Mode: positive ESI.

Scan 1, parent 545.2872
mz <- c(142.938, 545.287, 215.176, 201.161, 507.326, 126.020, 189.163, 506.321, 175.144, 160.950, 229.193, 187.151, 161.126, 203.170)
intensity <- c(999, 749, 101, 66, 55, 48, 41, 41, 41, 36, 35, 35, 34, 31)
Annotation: No annotation. Observed at 366 s.

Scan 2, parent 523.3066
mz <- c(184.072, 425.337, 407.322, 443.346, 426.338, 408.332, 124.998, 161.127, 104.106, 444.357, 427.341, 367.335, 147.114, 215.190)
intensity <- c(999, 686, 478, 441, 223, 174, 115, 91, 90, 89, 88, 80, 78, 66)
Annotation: Not annotated. Observed at 365 s.

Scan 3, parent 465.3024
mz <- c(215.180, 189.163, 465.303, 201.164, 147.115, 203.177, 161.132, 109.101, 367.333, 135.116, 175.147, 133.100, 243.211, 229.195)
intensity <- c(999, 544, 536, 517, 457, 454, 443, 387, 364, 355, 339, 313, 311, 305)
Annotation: Level 3: related to the [M+H-2H2O]+ ion of 5beta-Cholestane-3alpha,7alpha,26-triol, CC(CO)CCCC(C)C1CCC2C3C(O)CC4CC(O)CCC4(C)C3CCC12C, with +O3S (+79.9568 Da). Ion formula C27H45O4S+. Suggests sulfate added. Observed at 364 s.
Peaks:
- 109.101 C8H13+
- 133.100 C10H13+
- 135.116 C10H15+
- 147.115 C11H15+
- 161.132 C12H17+
- 175.147 C13H19+
- 189.163 C14H21+
- 201.164 C15H21+
- 203.177 C15H23+
- 229.195 C17H25+
- 465.303 precursor

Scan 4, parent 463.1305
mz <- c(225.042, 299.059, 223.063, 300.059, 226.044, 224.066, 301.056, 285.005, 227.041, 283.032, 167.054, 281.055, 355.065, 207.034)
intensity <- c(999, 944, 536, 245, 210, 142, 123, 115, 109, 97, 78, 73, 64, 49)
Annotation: Composition C23H22F3N2O3S+; not identified further. Estimated probability 0.92. Observed at 429 s.
Peaks:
- 301.056 C16H8F3N2O+
- 355.065 C19H10F3N2O2+

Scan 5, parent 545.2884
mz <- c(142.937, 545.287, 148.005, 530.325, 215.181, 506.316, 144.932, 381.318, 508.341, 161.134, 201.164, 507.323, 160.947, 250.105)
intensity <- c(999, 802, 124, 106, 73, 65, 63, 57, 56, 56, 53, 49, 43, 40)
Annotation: Not annotated. Observed at 368 s.

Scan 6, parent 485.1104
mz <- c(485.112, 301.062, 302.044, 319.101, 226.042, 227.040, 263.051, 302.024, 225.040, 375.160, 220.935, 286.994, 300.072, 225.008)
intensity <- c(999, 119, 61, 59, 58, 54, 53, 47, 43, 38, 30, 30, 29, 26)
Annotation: Composition C23H21F3N2NaO3S+; not identified further. Another ion of the same compound would help confirm this. Estimated probability 0.90. Observed at 428 s.
Peaks:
- 226.042 C12H7F2NNa+
- 485.112 precursor

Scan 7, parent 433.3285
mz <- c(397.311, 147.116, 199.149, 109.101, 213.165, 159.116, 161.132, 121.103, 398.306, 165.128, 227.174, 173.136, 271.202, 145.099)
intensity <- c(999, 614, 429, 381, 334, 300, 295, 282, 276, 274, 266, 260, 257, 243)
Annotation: Composition C27H45O4+; not identified further. Class: Steroids and steroid derivatives. Estimated probability 1.00. Observed at 371 s.
Peaks:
- 109.101 C8H13+
- 147.116 C11H15+
- 159.116 C12H15+
- 161.132 C12H17+
- 165.128 C11H17O+
- 199.149 C15H19+
- 213.165 C16H21+
- 271.202 C19H27O+
- 397.311 C27H41O2+ (loss of 2 H2O)

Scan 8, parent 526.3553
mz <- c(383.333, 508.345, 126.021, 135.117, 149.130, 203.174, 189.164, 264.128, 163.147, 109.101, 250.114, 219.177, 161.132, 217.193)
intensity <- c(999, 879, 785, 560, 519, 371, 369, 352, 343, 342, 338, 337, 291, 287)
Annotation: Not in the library, but it fragments like a known compound (CC(CCC(=O)NCCS(=O)(=O)O)C1CCC2C3CCC4CCCCC4(C)C3CC(O)C12C) offset by +42.0470 = +C3H6. Formula C29H51NO5S, [M+H]+. Treat the relationship as a lead only. Observed at 369 s.
Peaks:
- 109.101 C8H13+
- 126.021 C2H8NO3S+
- 135.117 C10H15+
- 161.132 C12H17+
- 163.147 C12H19+
- 189.164 C14H21+
- 217.193 C16H25+
- 219.177 C12H27OS+
- 264.128 C11H22NO4S+
- 508.345 C29H50NO4S+ (loss of H2O)

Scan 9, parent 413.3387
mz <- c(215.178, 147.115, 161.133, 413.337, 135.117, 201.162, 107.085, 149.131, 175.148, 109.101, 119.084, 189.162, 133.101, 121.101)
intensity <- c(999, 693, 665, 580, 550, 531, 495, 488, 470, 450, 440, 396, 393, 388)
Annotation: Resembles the [M+H-2H2O]+ spectrum of 5beta-Cholestane-3alpha,7alpha,26-triol (CC(CO)CCCC(C)C1CCC2C3C(O)CC4CC(O)CCC4(C)C3CCC12C, m/z 385.3465); the precursor differs by +CO. That gives C28H45O2+. Observed at 442 s.
Peaks:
- 107.085 C8H11+
- 109.101 C8H13+
- 119.084 C9H11+
- 121.101 C9H13+
- 133.101 C10H13+
- 135.117 C10H15+
- 147.115 C11H15+
- 149.131 C11H17+
- 161.133 C12H17+
- 175.148 C13H19+
- 189.162 C14H21+
- 201.162 C15H21+
- 215.178 C16H23+
- 413.337 precursor

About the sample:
Source given for the study: animalia
Instrument: maXis
Preparation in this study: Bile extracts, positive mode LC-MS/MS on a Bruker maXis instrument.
Method: positive mode LC-MS/MS, maXis
Material: bile
Project: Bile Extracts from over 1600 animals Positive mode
Keywords: Bile Acids, Animals, Bile Salts
